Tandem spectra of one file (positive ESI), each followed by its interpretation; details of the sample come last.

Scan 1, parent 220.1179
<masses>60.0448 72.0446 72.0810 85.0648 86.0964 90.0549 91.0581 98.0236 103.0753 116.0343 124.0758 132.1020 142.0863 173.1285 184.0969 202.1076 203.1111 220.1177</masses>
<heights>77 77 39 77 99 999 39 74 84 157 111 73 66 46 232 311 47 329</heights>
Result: pantothenic acid, C9H17NO5, [M+H]+, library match (level 2). SMILES OC(C(=O)NCCC(=O)O)C(C)(C)CO. Class: Organic oxygen compounds / Organooxygen compounds. Eluted at 0.6 min.
Peaks: 72.0446: C3H6NO+; 85.0648: C5H9O+; 86.0964: C5H12N+; 90.0549: C3H8NO2+; 98.0236: C4H4NO2+; 103.0753: C5H11O2+ (*C(O)C(C)(C)CO); 116.0343: C4H6NO3+ (*C(=O)NCCC(=O)O); 124.0758: C7H10NO+; 142.0863: C7H12NO2+; 184.0969: C9H14NO3+; 202.1076: C9H16NO4+; 220.1177: C9H18NO5+ (precursor)

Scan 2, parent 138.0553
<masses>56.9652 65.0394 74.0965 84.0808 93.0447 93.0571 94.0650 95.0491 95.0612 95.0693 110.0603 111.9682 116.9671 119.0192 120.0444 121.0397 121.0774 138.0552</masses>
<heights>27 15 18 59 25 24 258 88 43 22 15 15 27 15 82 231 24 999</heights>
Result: The ion is C7H8NO2+. Eluted at 0.8 min.
Peaks: 65.0394: C5H5+; 94.0650: C6H8N+; 95.0491: C6H7O+; 110.0603: C6H8NO+; 120.0444: C7H6NO+; 138.0552: C7H8NO2+ (precursor)

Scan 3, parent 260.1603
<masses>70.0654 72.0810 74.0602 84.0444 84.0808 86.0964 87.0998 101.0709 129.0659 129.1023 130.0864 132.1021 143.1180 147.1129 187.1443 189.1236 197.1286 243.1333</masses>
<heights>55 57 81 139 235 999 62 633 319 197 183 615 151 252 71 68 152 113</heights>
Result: C11H22N3O4+; most likely C11H21N3O4 as [M+H]+. No structure assigned. Class: Carboxylic acids and derivatives. Eluted at 0.9 min.
Peaks: 70.0654: C4H8N+; 72.0810: C4H10N+; 74.0602: C3H8NO+; 84.0444: C4H6NO+; 84.0808: C5H10N+; 86.0964: C5H12N+; 101.0709: C4H9N2O+; 129.0659: C5H9N2O2+; 129.1023: C6H13N2O+; 130.0864: C6H12NO2+; 132.1021: C6H14NO2+; 143.1180: C7H15N2O+; 147.1129: C6H15N2O2+; 187.1443: C9H19N2O2+; 189.1236: C8H17N2O3+; 197.1286: C10H17N2O2+; 243.1333: C11H19N2O4+

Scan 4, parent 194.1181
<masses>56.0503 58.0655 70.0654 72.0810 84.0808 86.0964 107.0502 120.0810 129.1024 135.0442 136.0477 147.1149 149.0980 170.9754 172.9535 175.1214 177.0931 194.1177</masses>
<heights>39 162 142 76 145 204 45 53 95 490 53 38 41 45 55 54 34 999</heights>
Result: The ion is C11H16NO2+. Eluted at 1.4 min.
Peaks: 56.0503: C3H6N+; 58.0655: C3H8N+; 70.0654: C4H8N+; 72.0810: C4H10N+; 84.0808: C5H10N+; 86.0964: C5H12N+; 107.0502: C7H7O+; 120.0810: C8H10N+; 135.0442: C8H7O2+; 194.1177: C11H16NO2+ (precursor)

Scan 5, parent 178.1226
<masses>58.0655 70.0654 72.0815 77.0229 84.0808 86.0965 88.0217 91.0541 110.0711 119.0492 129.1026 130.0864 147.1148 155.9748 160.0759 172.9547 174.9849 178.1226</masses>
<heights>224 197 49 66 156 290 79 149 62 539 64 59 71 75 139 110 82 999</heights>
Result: The ion is C11H16NO+. Class: Benzene and substituted derivatives. Eluted at 1.2 min.
Peaks: 58.0655: C3H8N+; 70.0654: C4H8N+; 72.0815: C4H10N+; 84.0808: C5H10N+; 86.0965: C5H12N+; 91.0541: C7H7+; 119.0492: C8H7O+; 178.1226: C11H16NO+ (precursor)
Chance of each structure for C11H16NO [M]+: (2-formylphenyl)methyl-trimethylazanium, C[N+](C)(C)Cc1ccccc1C=O: 0.28; (3-formylphenyl)methyl-trimethylazanium, C[N+](C)(C)Cc1cccc(C=O)c1: 0.22; trimethyl(phenacyl)azanium, C[N+](C)(C)CC(=O)c1ccccc1: 0.10; not listed: 0.40

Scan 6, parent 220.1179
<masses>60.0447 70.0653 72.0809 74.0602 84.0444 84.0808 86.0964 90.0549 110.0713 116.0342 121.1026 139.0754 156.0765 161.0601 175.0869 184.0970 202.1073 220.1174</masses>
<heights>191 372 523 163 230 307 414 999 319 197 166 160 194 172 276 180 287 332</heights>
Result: C9H18NO5+; most likely C9H17NO5 as [M+H]+. No structure assigned. Eluted at 0.9 min.
Peaks: 60.0447: C2H6NO+; 70.0653: C4H8N+; 72.0809: C4H10N+; 74.0602: C3H8NO+; 84.0444: C4H6NO+; 84.0808: C5H10N+; 86.0964: C5H12N+; 90.0549: C3H8NO2+; 116.0342: C4H6NO3+; 139.0754: C8H11O2+; 184.0970: C9H14NO3+; 202.1073: C9H16NO4+; 220.1174: C9H18NO5+ (precursor)
Chance of each structure for C9H17NO5 [M+H]+: pantothenic acid, CC(C)(CO)C(O)C(=O)NCCC(=O)O: 0.34; 2-[(2,4-dihydroxy-3,3-dimethylbutanoyl)amino]propanoic acid, CC(NC(=O)C(O)C(C)(C)CO)C(=O)O: 0.05; not listed: 0.61

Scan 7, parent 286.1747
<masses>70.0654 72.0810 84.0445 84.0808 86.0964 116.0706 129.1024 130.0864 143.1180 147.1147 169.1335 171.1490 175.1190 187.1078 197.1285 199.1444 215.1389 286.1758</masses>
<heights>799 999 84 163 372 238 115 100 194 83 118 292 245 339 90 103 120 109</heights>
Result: C13H24N3O4+; most likely C13H23N3O4 as [M+H]+. No structure assigned. Class: Carboxylic acids and derivatives. Eluted at 0.5 min.
Peaks: 70.0654: C4H8N+; 72.0810: C4H10N+; 84.0445: C4H6NO+; 84.0808: C5H10N+; 86.0964: C5H12N+; 116.0706: C5H10NO2+; 129.1024: C6H13N2O+; 130.0864: C6H12NO2+; 143.1180: C7H15N2O+; 169.1335: C9H17N2O+; 171.1490: C9H19N2O+; 187.1078: C8H15N2O3+; 197.1285: C10H17N2O2+; 199.1444: C10H19N2O2+; 215.1389: C10H19N2O3+; 286.1758: C13H24N3O4+ (precursor)
Chance of each structure for C13H23N3O4 [M+H]+: Ala-Val-Pro, CC(N)C(=O)NC(C(=O)N1CCCC1C(=O)O)C(C)C: 0.30; not listed: 0.70

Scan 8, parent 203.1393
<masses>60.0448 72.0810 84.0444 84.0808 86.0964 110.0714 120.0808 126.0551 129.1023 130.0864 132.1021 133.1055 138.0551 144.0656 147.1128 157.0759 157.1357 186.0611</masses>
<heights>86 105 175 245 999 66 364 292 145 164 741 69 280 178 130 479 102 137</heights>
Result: C9H19N2O3+; most likely C9H18N2O3 as [M+H]+. No structure assigned. Class: Carboxylic acids and derivatives. Eluted at 0.8 min.
Peaks: 60.0448: C2H6NO+; 72.0810: C4H10N+; 84.0444: C4H6NO+; 84.0808: C5H10N+; 86.0964: C5H12N+; 120.0808: C8H10N+; 126.0551: C6H8NO2+; 129.1023: C6H13N2O+; 130.0864: C6H12NO2+; 132.1021: C6H14NO2+; 144.0656: C6H10NO3+; 147.1128: C6H15N2O2+
Chance of each structure for C9H18N2O3 [M+H]+: Ala-Ile, CCC(C)C(NC(=O)C(C)N)C(=O)O: 0.07; Ala-Leu, CC(C)CC(NC(=O)C(C)N)C(=O)O: 0.06; not listed: 0.87

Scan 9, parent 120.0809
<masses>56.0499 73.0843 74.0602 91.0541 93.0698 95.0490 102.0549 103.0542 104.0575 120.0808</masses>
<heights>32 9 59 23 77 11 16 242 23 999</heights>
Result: The ion is C8H10N+. Eluted at 0.5 min.
Peaks: 56.0499: C3H6N+; 91.0541: C7H7+; 93.0698: C7H9+; 103.0542: C8H7+; 120.0808: C8H10N+ (precursor)

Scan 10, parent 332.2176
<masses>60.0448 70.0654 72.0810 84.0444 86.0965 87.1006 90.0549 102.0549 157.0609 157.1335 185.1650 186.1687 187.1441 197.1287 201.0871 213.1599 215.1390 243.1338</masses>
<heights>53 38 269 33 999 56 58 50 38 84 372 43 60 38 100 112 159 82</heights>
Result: C15H30N3O5+; most likely C15H29N3O5 as [M+H]+. No structure assigned. Eluted at 0.7 min.
Peaks: 60.0448: C2H6NO+; 72.0810: C4H10N+; 86.0965: C5H12N+; 90.0549: C3H8NO2+; 102.0549: C4H8NO2+; 157.1335: C8H17N2O+; 185.1650: C10H21N2O+; 187.1441: C9H19N2O2+; 201.0871: C8H13N2O4+; 213.1599: C11H21N2O2+; 215.1390: C10H19N2O3+; 243.1338: C11H19N2O4+

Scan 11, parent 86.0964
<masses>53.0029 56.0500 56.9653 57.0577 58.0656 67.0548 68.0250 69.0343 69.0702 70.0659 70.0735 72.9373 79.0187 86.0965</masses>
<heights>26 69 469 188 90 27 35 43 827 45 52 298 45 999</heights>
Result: The ion is C5H12N+. Possibly formed in the source. Eluted at 0.8 min.
Peaks: 56.0500: C3H6N+; 58.0656: C3H8N+; 69.0702: C5H9+; 70.0659: C4H8N+; 86.0965: C5H12N+ (precursor)

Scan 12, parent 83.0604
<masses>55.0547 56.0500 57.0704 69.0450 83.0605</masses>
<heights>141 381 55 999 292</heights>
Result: C4H7N2+; most likely C4H6N2 as [M+H]+. No structure assigned. Eluted at 0.1 min.
Peaks: 56.0500: C3H6N+; 69.0450: C3H5N2+; 83.0605: C4H7N2+ (precursor)

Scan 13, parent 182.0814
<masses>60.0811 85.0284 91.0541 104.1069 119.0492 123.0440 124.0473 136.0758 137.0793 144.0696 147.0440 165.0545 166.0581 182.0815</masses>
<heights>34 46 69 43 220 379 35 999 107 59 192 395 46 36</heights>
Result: [M+H]+, C9H11NO3, NC(Cc1ccc(O)cc1)C(=O)O, Tyrosine [level 2]. Class: Carboxylic acids and derivatives. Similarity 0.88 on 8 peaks. Eluted at 0.4 min.
Peaks: 91.0541: C7H7+; 119.0492: C8H7O+; 123.0440: C7H7O2+; 136.0758: C8H10NO+; 147.0440: C9H7O2+; 165.0545: C9H9O3+; 182.0815: C9H12NO3+ (precursor)

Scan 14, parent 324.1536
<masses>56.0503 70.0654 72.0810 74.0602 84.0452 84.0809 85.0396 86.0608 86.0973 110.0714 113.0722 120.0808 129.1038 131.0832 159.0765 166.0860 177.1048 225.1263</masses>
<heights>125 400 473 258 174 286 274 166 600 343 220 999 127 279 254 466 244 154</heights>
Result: C15H22N3O5+; most likely C15H21N3O5 as [M+H]+. No structure assigned. Eluted at 1.2 min.
Peaks: 56.0503: C3H6N+; 70.0654: C4H8N+; 72.0810: C4H10N+; 74.0602: C3H8NO+; 84.0452: C4H6NO+; 84.0809: C5H10N+; 85.0396: C3H5N2O+; 86.0608: C4H8NO+; 86.0973: C5H12N+; 110.0714: C5H8N3+; 113.0722: C5H9N2O+; 120.0808: C8H10N+; 159.0765: C6H11N2O3+; 166.0860: C9H12NO2+
Chance of each structure for C15H21N3O5 [M+H]+: Gly-Thr-Phe, CC(O)C(NC(=O)CN)C(=O)NC(Cc1ccccc1)C(=O)O: 0.22; Thr-Gly-Phe, CC(O)C(N)C(=O)NCC(=O)NC(Cc1ccccc1)C(=O)O: 0.05; not listed: 0.73

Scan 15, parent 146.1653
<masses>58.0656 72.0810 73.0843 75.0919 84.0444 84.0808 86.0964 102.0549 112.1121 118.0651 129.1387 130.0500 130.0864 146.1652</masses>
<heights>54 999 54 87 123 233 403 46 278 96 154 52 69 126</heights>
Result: spermidine, NCCCCNCCCN; C7H19N3, [M+H]+. No standard was run. Class: Organonitrogen compounds. Eluted at 1.2 min.
Peaks: 58.0656: C3H8N+; 72.0810: C4H10N+ (*CCCCN); 75.0919: C3H11N2+; 86.0964: C5H12N+; 129.1387: C7H17N2+; 146.1652: C7H20N3+ (precursor)
Chance of each structure for C7H19N3 [M+H]+: spermidine, NCCCCNCCCN: 0.91; not listed: 0.09

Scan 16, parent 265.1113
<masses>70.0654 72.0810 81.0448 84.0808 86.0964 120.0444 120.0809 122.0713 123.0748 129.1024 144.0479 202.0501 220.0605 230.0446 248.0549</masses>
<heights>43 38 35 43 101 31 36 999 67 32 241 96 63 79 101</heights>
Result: The ion is C12H17N4OS+. Class: Diazines. Eluted at 0.8 min.
Peaks: 70.0654: C4H8N+; 84.0808: C5H10N+; 86.0964: C5H12N+; 122.0713: C6H8N3+; 144.0479: C6H10NOS+

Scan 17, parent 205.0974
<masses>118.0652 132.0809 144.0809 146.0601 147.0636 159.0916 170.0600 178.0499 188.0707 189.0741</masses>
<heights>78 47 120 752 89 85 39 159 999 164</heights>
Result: [M+H]+ of Tryptophan (C11H12N2O2); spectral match. NC(Cc1c[nH]c2ccccc12)C(=O)O Could also be O=C(O)CNCc1c[nH]c2ccccc12. Class: Organoheterocyclic compounds / Indoles and derivatives. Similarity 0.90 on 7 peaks. Eluted at 1.2 min.
Peaks: 118.0652: C8H8N+; 132.0809: C9H10N+; 144.0809: C10H10N+; 146.0601: C9H8NO+; 159.0916: C10H11N2+; 170.0600: C11H8NO+; 188.0707: C11H10NO2+

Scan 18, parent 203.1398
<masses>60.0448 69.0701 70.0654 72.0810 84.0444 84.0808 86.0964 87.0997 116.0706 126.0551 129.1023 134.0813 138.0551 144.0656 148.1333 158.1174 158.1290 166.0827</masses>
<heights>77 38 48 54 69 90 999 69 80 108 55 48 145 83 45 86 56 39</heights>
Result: C9H19N2O3+; most likely C9H18N2O3 as [M+H]+. No structure assigned. Class: Carboxylic acids and derivatives. Eluted at 0.5 min.
Peaks: 60.0448: C2H6NO+; 70.0654: C4H8N+; 72.0810: C4H10N+; 84.0444: C4H6NO+; 84.0808: C5H10N+; 86.0964: C5H12N+; 116.0706: C5H10NO2+; 126.0551: C6H8NO2+; 129.1023: C6H13N2O+; 134.0813: C5H12NO3+; 144.0656: C6H10NO3+; 148.1333: C7H18NO2+; 158.1174: C8H16NO2+

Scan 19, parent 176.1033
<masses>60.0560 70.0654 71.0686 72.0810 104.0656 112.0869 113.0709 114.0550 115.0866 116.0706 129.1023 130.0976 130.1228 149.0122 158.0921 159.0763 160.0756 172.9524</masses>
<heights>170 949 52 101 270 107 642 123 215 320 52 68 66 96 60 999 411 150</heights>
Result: [M+H]+ of C6H13N3O3. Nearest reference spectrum Citrulline, NC(=O)NCCCC(N)C(=O)O; the fit is partial, so an isomer is as likely. Belongs to Carboxylic acids and derivatives. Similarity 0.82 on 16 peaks. Eluted at 0.5 min.
Peaks: 70.0654: C4H8N+; 113.0709: C5H9N2O+; 114.0550: C5H8NO2+; 115.0866: C5H11N2O+; 116.0706: C5H10NO2+; 130.0976: C5H12N3O+; 159.0763: C6H11N2O3+

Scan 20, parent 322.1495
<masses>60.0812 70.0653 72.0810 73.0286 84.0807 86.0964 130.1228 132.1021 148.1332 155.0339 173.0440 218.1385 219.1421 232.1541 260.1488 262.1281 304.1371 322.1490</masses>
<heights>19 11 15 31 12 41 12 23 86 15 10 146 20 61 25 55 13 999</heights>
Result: Best ion formula, uncertain: C13H24NO8+. Eluted at 0.5 min.
Peaks: 60.0812: C3H10N+; 70.0653: C4H8N+; 72.0810: C4H10N+; 73.0286: C3H5O2+; 84.0807: C5H10N+; 86.0964: C5H12N+; 130.1228: C7H16NO+; 132.1021: C6H14NO2+; 148.1332: C7H18NO2+; 155.0339: C7H7O4+; 173.0440: C7H9O5+; 218.1385: C10H20NO4+; 232.1541: C11H22NO4+; 260.1488: C12H22NO5+; 262.1281: C11H20NO6+; 304.1371: C13H22NO7+; 322.1490: C13H24NO8+ (precursor)

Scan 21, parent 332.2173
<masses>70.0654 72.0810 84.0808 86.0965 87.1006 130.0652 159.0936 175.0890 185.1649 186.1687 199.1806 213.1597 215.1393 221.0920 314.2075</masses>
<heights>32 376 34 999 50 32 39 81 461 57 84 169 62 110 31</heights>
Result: C15H30N3O5+; most likely C15H29N3O5 as [M+H]+. No structure assigned. Eluted at 0.9 min.
Peaks: 72.0810: C4H10N+; 86.0965: C5H12N+; 185.1649: C10H21N2O+; 199.1806: C11H23N2O+; 213.1597: C11H21N2O2+; 215.1393: C10H19N2O3+
Chance of each structure for C15H29N3O5 [M+H]+: Leu-Val-Thr, CC(C)CC(N)C(=O)NC(C(=O)NC(C(=O)O)C(C)O)C(C)C: 0.09; Ile-Val-Thr, CCC(C)C(N)C(=O)NC(C(=O)NC(C(=O)O)C(C)O)C(C)C: 0.03; not listed: 0.88

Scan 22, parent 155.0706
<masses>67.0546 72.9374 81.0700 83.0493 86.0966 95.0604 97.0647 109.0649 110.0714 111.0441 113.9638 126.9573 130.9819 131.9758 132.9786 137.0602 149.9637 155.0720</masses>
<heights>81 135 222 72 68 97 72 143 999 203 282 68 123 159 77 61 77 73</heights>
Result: The ion is C8H11O3+. Eluted at 0.8 min.
Peaks: 67.0546: C5H7+; 81.0700: C6H9+; 83.0493: C5H7O+; 97.0647: C6H9O+; 109.0649: C7H9O+; 111.0441: C6H7O2+; 137.0602: C8H9O2+; 155.0720: C8H11O3+ (precursor)

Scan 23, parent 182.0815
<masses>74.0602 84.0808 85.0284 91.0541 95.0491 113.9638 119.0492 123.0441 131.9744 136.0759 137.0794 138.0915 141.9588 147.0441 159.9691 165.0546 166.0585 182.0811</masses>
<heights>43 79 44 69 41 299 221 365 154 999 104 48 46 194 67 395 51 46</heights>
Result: [M+H]+ of C9H11NO3. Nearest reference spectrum Tyrosine, O=C(O)C(N)Cc1ccc(O)cc1; the fit is partial, so an isomer is as likely. Class: Organic acids and derivatives > Carboxylic acids and derivatives. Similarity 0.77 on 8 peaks. Eluted at 0.7 min.
Peaks: 91.0541: C7H7+; 95.0491: C6H7O+; 119.0492: C8H7O+; 123.0441: C7H7O2+; 136.0759: C8H10NO+; 147.0441: C9H7O2+; 165.0546: C9H9O3+; 182.0811: C9H12NO3+ (precursor)

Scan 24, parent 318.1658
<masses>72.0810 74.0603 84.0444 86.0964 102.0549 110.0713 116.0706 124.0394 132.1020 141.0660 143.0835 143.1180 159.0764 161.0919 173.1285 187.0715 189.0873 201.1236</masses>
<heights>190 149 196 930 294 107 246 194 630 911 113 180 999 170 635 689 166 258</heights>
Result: C13H24N3O6+; most likely C13H23N3O6 as [M+H]+. No structure assigned. Class: Carboxylic acids and derivatives. Eluted at 0.9 min.
Peaks: 72.0810: C4H10N+; 74.0603: C3H8NO+; 84.0444: C4H6NO+; 86.0964: C5H12N+; 102.0549: C4H8NO2+; 110.0713: C5H8N3+; 116.0706: C5H10NO2+; 124.0394: C6H6NO2+; 132.1020: C6H14NO2+; 141.0660: C6H9N2O2+; 143.1180: C7H15N2O+; 159.0764: C6H11N2O3+; 161.0919: C6H13N2O3+; 173.1285: C8H17N2O2+; 187.0715: C7H11N2O4+; 189.0873: C7H13N2O4+; 201.1236: C9H17N2O3+
Chance of each structure for C13H23N3O6 [M+H]+: Gly-Glu-Ile, CCC(C)C(NC(=O)C(CCC(=O)O)NC(=O)CN)C(=O)O: 0.10; Gly-Glu-Leu, CC(C)CC(NC(=O)C(CCC(=O)O)NC(=O)CN)C(=O)O: 0.09; not listed: 0.81

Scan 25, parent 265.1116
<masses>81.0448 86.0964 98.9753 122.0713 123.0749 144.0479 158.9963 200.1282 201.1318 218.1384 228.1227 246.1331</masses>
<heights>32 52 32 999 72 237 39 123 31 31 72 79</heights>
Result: The ion is C12H17N4OS+. Class: Diazines. Eluted at 0.4 min.
Peaks: 86.0964: C5H12N+; 122.0713: C6H8N3+; 144.0479: C6H10NOS+

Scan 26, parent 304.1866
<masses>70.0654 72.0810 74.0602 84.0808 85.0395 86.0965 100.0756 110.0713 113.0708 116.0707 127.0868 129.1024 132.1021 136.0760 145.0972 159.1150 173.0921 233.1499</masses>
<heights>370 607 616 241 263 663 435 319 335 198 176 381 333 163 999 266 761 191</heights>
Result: C13H26N3O5+; most likely C13H25N3O5 as [M+H]+. No structure assigned. Eluted at 1.2 min.
Peaks: 70.0654: C4H8N+; 72.0810: C4H10N+; 74.0602: C3H8NO+; 84.0808: C5H10N+; 85.0395: C3H5N2O+; 86.0965: C5H12N+; 100.0756: C5H10NO+; 110.0713: C5H8N3+; 113.0708: C5H9N2O+; 116.0707: C5H10NO2+; 127.0868: C6H11N2O+; 129.1024: C6H13N2O+; 132.1021: C6H14NO2+; 136.0760: C8H10NO+; 145.0972: C6H13N2O2+; 173.0921: C7H13N2O3+; 233.1499: C10H21N2O4+

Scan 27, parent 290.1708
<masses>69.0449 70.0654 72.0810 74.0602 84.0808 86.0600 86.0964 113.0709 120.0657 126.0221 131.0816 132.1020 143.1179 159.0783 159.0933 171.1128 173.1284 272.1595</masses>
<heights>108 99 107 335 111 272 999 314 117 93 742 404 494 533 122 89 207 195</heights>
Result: C12H24N3O5+; most likely C12H23N3O5 as [M+H]+. No structure assigned. Eluted at 0.7 min.
Peaks: 69.0449: C3H5N2+; 70.0654: C4H8N+; 72.0810: C4H10N+; 74.0602: C3H8NO+; 84.0808: C5H10N+; 86.0600: C4H8NO+; 86.0964: C5H12N+; 113.0709: C5H9N2O+; 120.0657: C4H10NO3+; 131.0816: C5H11N2O2+; 132.1020: C6H14NO2+; 143.1179: C7H15N2O+; 171.1128: C8H15N2O2+; 173.1284: C8H17N2O2+; 272.1595: C12H22N3O4+

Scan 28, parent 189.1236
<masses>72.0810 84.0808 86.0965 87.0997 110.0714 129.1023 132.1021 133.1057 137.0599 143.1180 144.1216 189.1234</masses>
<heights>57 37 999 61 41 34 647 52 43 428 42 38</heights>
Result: C8H17N2O3+; most likely C8H16N2O3 as [M+H]+. No structure assigned. Class: Carboxylic acids and derivatives. Eluted at 0.8 min.
Peaks: 72.0810: C4H10N+; 86.0965: C5H12N+; 132.1021: C6H14NO2+; 143.1180: C7H15N2O+; 189.1234: C8H17N2O3+ (precursor)
Chance of each structure for C8H16N2O3 [M+H]+: Gly-Ile, CCC(C)C(NC(=O)CN)C(=O)O: 0.15; Gly-Leu, CC(C)CC(NC(=O)CN)C(=O)O: 0.12; not listed: 0.73

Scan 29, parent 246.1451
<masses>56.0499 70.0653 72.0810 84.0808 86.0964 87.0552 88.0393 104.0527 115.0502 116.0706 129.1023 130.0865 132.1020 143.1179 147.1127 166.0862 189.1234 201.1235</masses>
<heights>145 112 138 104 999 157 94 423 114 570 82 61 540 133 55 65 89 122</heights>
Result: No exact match. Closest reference: aspartylleucine, CC(C)CC(NC(=O)C(N)CC(=O)O)C(=O)O ([M+H]+ 247.1288), shifted by -0.9840 (+HN -O). Ion C10H20N3O4+, neutral C10H19N3O4. Treat the relationship as a lead only. Eluted at 0.8 min.
Peaks: 56.0499: C3H6N+; 70.0653: C4H8N+; 72.0810: C4H10N+; 84.0808: C5H10N+; 86.0964: C5H12N+; 87.0552: C3H7N2O+; 88.0393: C3H6NO2+; 115.0502: C4H7N2O2+; 116.0706: C5H10NO2+; 129.1023: C6H13N2O+; 132.1020: C6H14NO2+; 143.1179: C7H15N2O+; 166.0862: C9H12NO2+; 189.1234: C8H17N2O3+; 201.1235: C9H17N2O3+

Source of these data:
Organism or sample type: Mus musculus
Instrument: Q-Exactive
Preparation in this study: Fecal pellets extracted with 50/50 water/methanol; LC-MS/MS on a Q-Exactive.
Sample: latitude and longitude as deposited: 32.84 N, 117.26 W; extract: 50/50 water/methanol; genotype: LDLR knockout; cage: 9; time: collection 5; treatment: intermittent hypoxia (IHH); setting: In chamber; material: feces; dose: 4 weeks; medium: high-fat diet
Data set: Mouse Fecal Metabolites
Keywords: Mouse, Fecal, Feces
